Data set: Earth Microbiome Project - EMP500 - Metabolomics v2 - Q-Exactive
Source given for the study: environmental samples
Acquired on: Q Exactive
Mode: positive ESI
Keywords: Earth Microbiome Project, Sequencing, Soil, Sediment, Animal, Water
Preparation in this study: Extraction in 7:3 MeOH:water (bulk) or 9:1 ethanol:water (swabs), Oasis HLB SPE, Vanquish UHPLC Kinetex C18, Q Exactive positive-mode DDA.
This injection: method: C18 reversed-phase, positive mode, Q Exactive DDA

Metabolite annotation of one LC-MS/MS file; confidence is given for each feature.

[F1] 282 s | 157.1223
55.0547 492 (C4H7+), 57.0340 70 (C3H5O+), 57.0704 92 (C4H9+)
67.0545 149 (C5H7+ loss of C4H10O2), 69.0339 62 (C4H5O+ loss of C5H12O), 69.0702 1000 (C5H9+ loss of C4H8O2)
71.0494 54 (C4H7O+ loss of C5H10O), 71.0858 189 (C5H11+ loss of C4H6O2), 79.0544 252 (C6H7+ loss of C3H10O2)
81.0700 221 (C6H9+ loss of C3H8O2), 83.0493 594 (C5H7O+ loss of C4H10O), 83.0856 63 (C6H11+ loss of C3H6O2)
93.0699 454 (C7H9+ loss of C2H8O2), 95.0855 287 (C7H11+ loss of C2H6O2), 97.0648 322 (C6H9O+ loss of C3H8O)
97.1012 375 (C7H13+ loss of C2H4O2), 99.0804 73 (C6H11O+ loss of C3H6O), 121.1011 232 (C9H13+ loss of 2 H2O)
129.0698 102, 139.1117 440 (C9H15O+ loss of H2O), 142.0777 231
157.1219 267 (C9H17O2+ (precursor))
Identity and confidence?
Ion C9H17O2+, likely [M+H]+ of C9H16O2; structure open. Class: Lactones.
Structure candidates for C9H16O2 [M+H]+, most likely first: Hept-trans-2-en-1-yl acetate, CCCCC=CCOC(C)=O (0.07) | hex-2-en-1-yl propanoate, CCCC=CCOC(=O)CC (0.06) | Delta-nonalactone, CCCCC1CCCC(=O)O1 (0.04) | Allyl hexanoate, C=CCOC(=O)CCCCC (0.03) | something else (0.80)

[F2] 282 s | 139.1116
55.0184 76 (C3H3O+ loss of C6H12), 55.0547 250 (C4H7+ loss of C5H8O), 56.9653 67
57.0340 106 (C3H5O+ loss of C6H10), 67.0546 154 (C5H7+ loss of C4H8O), 69.0338 101 (C4H5O+ loss of C5H10)
69.0702 252 (C5H9+ loss of C4H6O), 71.0494 62 (C4H7O+ loss of C5H8), 71.0858 44 (C5H11+ loss of C4H4O)
79.0544 320 (C6H7+ loss of C3H8O), 81.0700 174 (C6H9+ loss of C3H6O), 83.0493 1000 (C5H7O+ loss of C4H8)
83.0856 49 (C6H11+ loss of C3H4O), 91.0543 62 (C7H7+ loss of C2H8O), 93.0699 469 (C7H9+ loss of C2H6O)
95.0492 55 (C6H7O+ loss of C3H8), 95.0855 301 (C7H11+ loss of C2H4O), 97.0648 450 (C6H9O+ loss of C3H6)
111.0804 68 (C7H11O+ loss of C2H4), 121.0647 67, 121.1012 191 (C9H13+ loss of H2O)
139.1117 830 (C9H15O+ (precursor))
What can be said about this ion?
The ion is C9H15O+.

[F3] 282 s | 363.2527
71.0494 619 (C4H7O+), 81.0700 643 (C6H9+), 85.0648 751 (C5H9O+)
93.0700 766 (C7H9+), 95.0856 532 (C7H11+), 107.0855 819 (C8H11+)
109.0647 611 (C7H9O+), 111.0803 588 (C7H11O+), 121.1010 549 (C9H13+)
123.0803 530 (C8H11O+), 127.1117 1000 (C8H15O+), 133.1013 530 (C10H13+)
135.0806 583 (C9H11O+), 147.1167 790 (C11H15+), 149.0960 688 (C10H13O+)
155.1064 708 (C9H15O2+), 163.1118 570 (C11H15O+), 175.1115 843 (C12H15O+)
193.1222 999 (C12H17O2+), 345.2121 526, 345.2411 640
363.2533 819 (C22H35O4+ (precursor))
Identity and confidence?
The ion is C22H35O4+.

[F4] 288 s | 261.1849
55.0547 160 (C4H7+), 69.0702 110 (C5H9+), 79.0543 162 (C6H7+)
81.0700 146 (C6H9+), 91.0541 132 (C7H7+), 93.0698 197 (C7H9+)
95.0854 192 (C7H11+), 105.0698 372 (C8H9+), 107.0854 298 (C8H11+)
119.0854 340 (C9H11+), 121.0646 120 (C8H9O+), 121.1011 249 (C9H13+)
131.0854 156 (C10H11+), 133.1010 472 (C10H13+), 135.0803 299 (C9H11O+)
145.1011 176 (C11H13+), 147.1167 213 (C11H15+), 149.0960 644 (C10H13O+)
159.1168 164 (C12H15+), 163.1116 113 (C11H15O+ loss of C6H10O), 233.1899 298 (C16H25O+ loss of CO)
261.1848 1000 (C17H25O2+ (precursor))
What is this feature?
The ion is C17H25O2+.

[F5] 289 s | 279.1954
67.0545 71 (C5H7+), 71.0494 71 (C4H7O+), 81.0700 141 (C6H9+)
93.0699 77 (C7H9+), 95.0855 181 (C7H11+), 105.0698 59 (C8H9+)
107.0854 88 (C8H11+), 109.0648 91 (C7H9O+), 109.1010 89 (C8H13+)
119.0855 57 (C9H11+), 121.1012 93 (C9H13+), 133.1011 84 (C10H13+)
135.0803 81 (C9H11O+), 137.0960 1000 (C9H13O+), 147.1166 56 (C11H15+)
149.0960 135 (C10H13O+), 163.1115 62 (C11H15O+), 201.0462 99
219.0569 601, 233.1895 87 (C16H25O+ loss of CH2O2), 261.1849 314 (C17H25O2+ loss of H2O)
279.1948 397 (C17H27O3+ (precursor))
What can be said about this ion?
The ion is C17H27O3+.

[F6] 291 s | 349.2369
81.0698 224 (C6H9+), 93.0699 275 (C7H9+), 95.0855 289 (C7H11+)
105.0698 210 (C8H9+), 107.0853 291 (C8H11+), 109.0648 188 (C7H9O+)
117.0699 211 (C9H9+), 119.0855 290 (C9H11+), 131.0853 339 (C10H11+)
133.1011 272 (C10H13+), 145.1011 348 (C11H13+), 147.1167 237 (C11H15+)
149.0963 212 (C10H13O+), 159.1166 432 (C12H15+), 173.1325 407 (C13H17+)
183.1165 215 (C14H15+), 239.1803 241 (C18H23+), 257.1899 376 (C18H25O+ loss of C3H8O3)
306.2416 283, 331.1891 230, 332.2595 235
349.2368 1000 (C21H33O4+ (precursor))
What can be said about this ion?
The ion is C21H33O4+.

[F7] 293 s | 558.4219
57.0340 72 (C3H5O+), 59.0496 1000 (C3H7O+), 117.0909 411 (C6H13O2+)
175.1328 138 (C9H19O3+), 233.1748 44 (C12H25O4+)
Which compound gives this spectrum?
Best structure, with high confidence: PPG (9), CC(O)COC(C)COC(C)COC(C)COC(C)COC(C)COC(C)COC(C)COC(C)CO (C27H56O10, [M+NH4]+). Class: Organooxygen compounds.
Structure candidates for C27H56O10 [M+NH4]+, most likely first: PPG (9), CC(O)COC(C)COC(C)COC(C)COC(C)COC(C)COC(C)COC(C)COC(C)CO (0.97) | something else (0.03)

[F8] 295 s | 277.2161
67.0545 244 (C5H7+), 69.0702 158 (C5H9+), 79.0544 210 (C6H7+)
81.0700 316 (C6H9+), 93.0699 440 (C7H9+), 95.0855 346 (C7H11+)
105.0699 154 (C8H9+), 107.0854 403 (C8H11+), 109.1012 189 (C8H13+)
119.0854 219 (C9H11+), 121.1011 336 (C9H13+), 123.0804 132 (C8H11O+)
133.1011 263 (C10H13+), 135.0803 131 (C9H11O+), 135.1167 380 (C10H15+)
145.1010 137 (C11H13+), 147.1167 176 (C11H15+), 149.0962 132 (C10H13O+)
149.1325 285 (C11H17+), 161.1325 122 (C12H17+), 259.2055 150 (C18H27O+ loss of H2O)
277.2158 1000 (C18H29O2+ (precursor))
What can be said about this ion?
The ion is C18H29O2+.
